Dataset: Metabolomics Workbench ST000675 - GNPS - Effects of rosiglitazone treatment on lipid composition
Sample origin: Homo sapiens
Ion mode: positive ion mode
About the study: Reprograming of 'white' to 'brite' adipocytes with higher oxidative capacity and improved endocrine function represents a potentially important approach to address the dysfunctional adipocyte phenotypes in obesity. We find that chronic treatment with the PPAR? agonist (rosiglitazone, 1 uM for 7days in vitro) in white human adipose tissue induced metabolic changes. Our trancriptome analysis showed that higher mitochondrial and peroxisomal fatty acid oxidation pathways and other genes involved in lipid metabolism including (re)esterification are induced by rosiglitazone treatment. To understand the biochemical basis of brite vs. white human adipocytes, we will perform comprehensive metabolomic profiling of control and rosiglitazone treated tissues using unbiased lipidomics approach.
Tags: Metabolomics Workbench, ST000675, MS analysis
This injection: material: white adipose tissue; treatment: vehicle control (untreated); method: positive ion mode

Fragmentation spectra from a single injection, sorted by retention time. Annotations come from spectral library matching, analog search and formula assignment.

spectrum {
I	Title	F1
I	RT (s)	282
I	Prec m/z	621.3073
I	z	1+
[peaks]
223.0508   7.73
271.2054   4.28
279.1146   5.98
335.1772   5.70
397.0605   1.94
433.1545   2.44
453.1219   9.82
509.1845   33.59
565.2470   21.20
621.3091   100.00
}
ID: C33H51O7P2+; most likely C33H50O7P2 as [M+H]+. No structure assigned. Estimated probability 0.94.
Peak assignments: 621.3091 = C33H51O7P2+ precursor; 565.2470 = C29H43O7P2+; 509.1845 = C25H35O7P2+; 453.1219 = C21H27O7P2+; 433.1545 = C19H31O7P2+; 397.0605 = C17H19O7P2+; 279.1146 = C15H20O3P+; 271.2054 = C19H27O+
Ranked candidates for C33H50O7P2 [M+H]+: 0.30 CC(C)(C)c1ccc(OP2OCC3(CO2)COP(=O)(Oc2ccc(C(C)(C)C)cc2C(C)(C)C)OC3)c(C(C)(C)C)c1; 0.04 CC(C)(C)c1ccc(OP2(=O)OCC3(CO2)COP(=O)(c2ccc(C(C)(C)C)cc2C(C)(C)C)OC3)c(C(C)(C)C)c1 (in silico); 0.66 none of these

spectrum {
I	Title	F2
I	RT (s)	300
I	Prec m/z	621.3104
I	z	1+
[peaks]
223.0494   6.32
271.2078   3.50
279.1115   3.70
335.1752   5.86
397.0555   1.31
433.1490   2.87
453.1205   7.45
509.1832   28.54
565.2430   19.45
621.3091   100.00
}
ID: C33H51O7P2+; most likely C33H50O7P2 as [M+H]+. No structure assigned. Likely class: Benzene and substituted derivatives. Estimated probability 0.93.
Peak assignments: 621.3091 = C33H51O7P2+ precursor; 509.1832 = C25H35O7P2+; 453.1205 = C21H27O7P2+; 279.1115 = C8H25O6P2+; 271.2078 = C19H27O+; 223.0494 = C4H17O6P2+
Ranked candidates for C33H50O7P2 [M+H]+: 0.30 CC(C)(C)c1ccc(OP2OCC3(CO2)COP(=O)(Oc2ccc(C(C)(C)C)cc2C(C)(C)C)OC3)c(C(C)(C)C)c1; 0.04 CC(C)(C)c1ccc(OP2(=O)OCC3(CO2)COP(=O)(c2ccc(C(C)(C)C)cc2C(C)(C)C)OC3)c(C(C)(C)C)c1 (in silico); 0.66 none of these

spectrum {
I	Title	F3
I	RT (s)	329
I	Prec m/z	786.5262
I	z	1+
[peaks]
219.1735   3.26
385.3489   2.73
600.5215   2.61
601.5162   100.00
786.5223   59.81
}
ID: Lipid: PS 36:3 (C42H76NO10P, [M+H]+).
Peak assignments: 786.5223 = C42H77NO10P+ precursor; 601.5162 = C39H69O4+

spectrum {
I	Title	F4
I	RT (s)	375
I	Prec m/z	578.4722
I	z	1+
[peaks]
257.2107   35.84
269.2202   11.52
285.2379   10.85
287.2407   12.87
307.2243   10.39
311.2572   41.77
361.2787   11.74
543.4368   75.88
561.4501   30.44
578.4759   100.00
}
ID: diacylglycerol; DG 32:4; C35H60O5; [M+NH4]+.
Peak assignments: 578.4759 = C35H64NO5+ precursor; 561.4501 = C35H61O5+; 311.2572 = C19H35O3+; 257.2107 = C15H29O3+

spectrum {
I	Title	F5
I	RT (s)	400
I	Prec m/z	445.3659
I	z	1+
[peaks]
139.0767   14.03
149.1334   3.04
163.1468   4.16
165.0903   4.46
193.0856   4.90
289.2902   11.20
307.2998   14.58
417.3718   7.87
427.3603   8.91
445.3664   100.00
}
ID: Ion formula C29H49O3+; adduct and structure open. Estimated probability 0.98.
Peak assignments: 445.3664 = C29H49O3+ precursor; 427.3603 = C29H47O2+; 417.3718 = C28H49O2+; 307.2998 = C21H39O+; 289.2902 = C21H37+; 193.0856 = C11H13O3+; 165.0903 = C10H13O2+; 149.1334 = C11H17+

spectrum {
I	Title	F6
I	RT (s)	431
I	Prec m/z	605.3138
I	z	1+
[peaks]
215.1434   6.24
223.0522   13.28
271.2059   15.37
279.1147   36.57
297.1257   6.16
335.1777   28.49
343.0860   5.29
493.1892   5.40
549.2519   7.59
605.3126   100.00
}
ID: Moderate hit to Bis (2,4-di-tert-butylphenyl) pentaerythritol diphosphite, CC(C)(C)c1ccc(OP2OCC3(CO2)COP(Oc2ccc(C(C)(C)C)cc2C(C)(C)C)OC3)c(C(C)(C)C)c1; C33H50O6P2 as [M+H]+. The formula is firmer than the structure.
Peak assignments: 605.3126 = C33H51O6P2+ precursor; 335.1777 = C19H28O3P+; 279.1147 = C15H20O3P+; 271.2059 = C19H27O+; 223.0522 = C11H12O3P+; 215.1434 = C15H19O+

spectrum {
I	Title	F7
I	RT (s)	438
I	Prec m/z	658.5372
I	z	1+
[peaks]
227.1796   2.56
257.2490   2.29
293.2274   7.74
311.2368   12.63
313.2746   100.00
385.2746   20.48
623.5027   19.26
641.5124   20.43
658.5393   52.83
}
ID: Lipid: DG 16:0_22:6 (C41H68O5, [M+NH4]+).
Peak assignments: 658.5393 = C41H72NO5+ precursor; 641.5124 = C41H69O5+; 623.5027 = C41H67O4+; 385.2746 = C25H37O3+; 313.2746 = C19H37O3+; 311.2368 = C22H31O+; 293.2274 = C22H29+

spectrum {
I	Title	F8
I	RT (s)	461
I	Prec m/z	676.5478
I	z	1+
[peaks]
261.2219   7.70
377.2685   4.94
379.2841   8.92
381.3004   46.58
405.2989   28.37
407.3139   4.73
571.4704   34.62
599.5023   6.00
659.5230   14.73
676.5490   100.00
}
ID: C41H74NO6+; most likely C41H70O6 as [M+NH4]+. No structure assigned. Estimated probability 0.97.
Peak assignments: 676.5490 = C41H74NO6+ precursor; 659.5230 = C41H71O6+; 599.5023 = C39H67O4+; 571.4704 = C37H63O4+; 407.3139 = C25H43O4+; 405.2989 = C25H41O4+; 381.3004 = C23H41O4+; 379.2841 = C23H39O4+; 377.2685 = C23H37O4+; 261.2219 = C18H29O+

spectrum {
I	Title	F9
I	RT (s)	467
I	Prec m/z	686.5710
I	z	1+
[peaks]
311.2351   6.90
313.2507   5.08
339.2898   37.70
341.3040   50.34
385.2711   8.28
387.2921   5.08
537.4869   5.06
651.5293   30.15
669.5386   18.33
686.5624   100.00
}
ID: Fragments are those of a diacylglycerol. Mass fits DG 40:6, C43H72O5, as [M+NH4]+.
Peak assignments: 537.4869 = C34H65O4+; 387.2921 = C25H39O3+; 341.3040 = C21H41O3+; 339.2898 = C21H39O3+

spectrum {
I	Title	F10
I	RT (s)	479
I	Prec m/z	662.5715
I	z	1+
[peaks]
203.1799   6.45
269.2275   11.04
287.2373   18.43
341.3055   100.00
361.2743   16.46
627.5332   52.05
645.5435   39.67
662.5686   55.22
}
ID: [M+NH4]+ of DG 18:0_20:4, C41H72O5 (rule-based lipid annotation).
Peak assignments: 662.5686 = C41H76NO5+ precursor; 645.5435 = C41H73O5+; 627.5332 = C41H71O4+; 361.2743 = C23H37O3+; 341.3055 = C21H41O3+; 287.2373 = C20H31O+; 269.2275 = C20H29+; 203.1799 = C15H23+

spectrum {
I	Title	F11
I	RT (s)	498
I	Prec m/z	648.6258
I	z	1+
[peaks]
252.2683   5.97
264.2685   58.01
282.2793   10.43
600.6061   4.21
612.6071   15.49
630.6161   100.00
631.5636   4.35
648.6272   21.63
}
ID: Head-group and chain ions give ceramide: Cer 18:1;O2/24:1, C42H81NO3, [M+H]+. Double-bond positions are not determined.
Peak assignments: 648.6272 = C42H82NO3+ precursor; 630.6161 = C42H80NO2+; 612.6071 = C42H78NO+; 600.6061 = C41H78NO+; 282.2793 = C18H36NO+; 264.2685 = C18H34N+; 252.2683 = C17H34N+

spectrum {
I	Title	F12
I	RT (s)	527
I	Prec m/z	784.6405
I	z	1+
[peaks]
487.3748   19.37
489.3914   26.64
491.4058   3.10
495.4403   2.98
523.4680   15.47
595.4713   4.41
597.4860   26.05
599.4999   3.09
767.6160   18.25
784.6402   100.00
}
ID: triacylglycerol; TG 46:6; C49H82O6; [M+NH4]+. Only the total of carbons and double bonds is known.
Peak assignments: 784.6402 = C49H86NO6+ precursor; 767.6160 = C49H83O6+; 599.4999 = C39H67O4+; 597.4860 = C39H65O4+; 595.4713 = C39H63O4+; 495.4403 = C31H59O4+; 489.3914 = C31H53O4+

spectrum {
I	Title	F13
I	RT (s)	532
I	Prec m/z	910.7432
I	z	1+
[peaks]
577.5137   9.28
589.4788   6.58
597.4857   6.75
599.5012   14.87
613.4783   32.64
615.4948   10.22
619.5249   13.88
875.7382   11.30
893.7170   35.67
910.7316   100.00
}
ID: Ion formula C55H101NNaO7+; adduct and structure open. Another ion of the same compound would help confirm this. Estimated probability 0.97.
Peak assignments: 893.7170 = C55H98NaO7+; 619.5249 = C37H72NaO5+; 613.4783 = C37H66NaO5+; 589.4788 = C35H66NaO5+; 577.5137 = C35H70NaO4+

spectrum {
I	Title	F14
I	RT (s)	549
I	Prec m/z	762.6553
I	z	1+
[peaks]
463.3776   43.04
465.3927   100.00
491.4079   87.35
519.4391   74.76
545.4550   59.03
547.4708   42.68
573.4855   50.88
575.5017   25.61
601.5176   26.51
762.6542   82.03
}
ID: [M+NH4]+ of TG 44:3, C47H84O6 (rule-based lipid annotation). Sum composition; the individual chains are not resolved.
Peak assignments: 762.6542 = C47H88NO6+ precursor; 601.5176 = C39H69O4+; 575.5017 = C37H67O4+; 573.4855 = C37H65O4+; 547.4708 = C35H63O4+; 545.4550 = C35H61O4+; 519.4391 = C33H59O4+; 491.4079 = C31H55O4+; 465.3927 = C29H53O4+; 463.3776 = C29H51O4+

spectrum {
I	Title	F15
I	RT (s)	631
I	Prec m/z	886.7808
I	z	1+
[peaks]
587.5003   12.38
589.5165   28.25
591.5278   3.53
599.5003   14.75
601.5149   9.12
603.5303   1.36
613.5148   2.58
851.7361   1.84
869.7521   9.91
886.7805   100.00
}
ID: Ion formula C56H104NO6+; adduct and structure open. Likely class: Glycerolipids. Estimated probability 1.00.
Peak assignments: 886.7805 = C56H104NO6+ precursor; 599.5003 = C39H67O4+; 589.5165 = C38H69O4+; 587.5003 = C38H67O4+

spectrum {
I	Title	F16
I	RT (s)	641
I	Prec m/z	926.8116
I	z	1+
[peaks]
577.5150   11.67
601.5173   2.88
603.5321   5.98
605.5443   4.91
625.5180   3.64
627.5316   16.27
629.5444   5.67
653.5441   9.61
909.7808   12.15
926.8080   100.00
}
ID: Formula only (level 4): ion C59H108NO6+; adduct uncertain.
Peak assignments: 926.8080 = C59H108NO6+ precursor; 627.5316 = C41H71O4+; 625.5180 = C41H69O4+; 603.5321 = C39H71O4+; 601.5173 = C39H69O4+

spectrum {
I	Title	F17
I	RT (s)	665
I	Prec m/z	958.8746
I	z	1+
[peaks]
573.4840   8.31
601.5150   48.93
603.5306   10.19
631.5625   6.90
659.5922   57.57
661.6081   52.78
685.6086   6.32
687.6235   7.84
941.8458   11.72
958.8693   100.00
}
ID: Level 4: C61H116NO6+.
Peak assignments: 958.8693 = C61H116NO6+ precursor; 631.5625 = C41H75O4+

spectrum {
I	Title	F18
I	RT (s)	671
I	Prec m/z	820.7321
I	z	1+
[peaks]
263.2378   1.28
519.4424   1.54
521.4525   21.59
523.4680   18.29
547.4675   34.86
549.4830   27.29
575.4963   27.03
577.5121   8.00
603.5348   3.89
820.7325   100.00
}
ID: triacylglycerol; TG 48:2; C51H94O6; [M+NH4]+.
Peak assignments: 820.7325 = C51H98NO6+ precursor; 603.5348 = C39H71O4+; 519.4424 = C33H59O4+

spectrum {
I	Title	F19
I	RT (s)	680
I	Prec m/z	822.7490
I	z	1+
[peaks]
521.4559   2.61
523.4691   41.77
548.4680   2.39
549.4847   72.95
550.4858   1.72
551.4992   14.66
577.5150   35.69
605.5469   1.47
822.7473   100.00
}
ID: triacylglycerol; TG 48:1; C51H96O6; [M+NH4]+.
Peak assignments: 822.7473 = C51H100NO6+ precursor; 549.4847 = C35H65O4+; 523.4691 = C33H63O4+

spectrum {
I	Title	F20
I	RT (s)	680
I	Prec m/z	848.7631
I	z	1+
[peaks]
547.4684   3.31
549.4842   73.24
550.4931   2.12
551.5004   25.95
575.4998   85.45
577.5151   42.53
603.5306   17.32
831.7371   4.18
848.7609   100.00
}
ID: Level 3: TG 50:2 | C53H98O6 | [M+NH4]+.
Peak assignments: 848.7609 = C53H102NO6+ precursor; 551.5004 = C35H67O4+
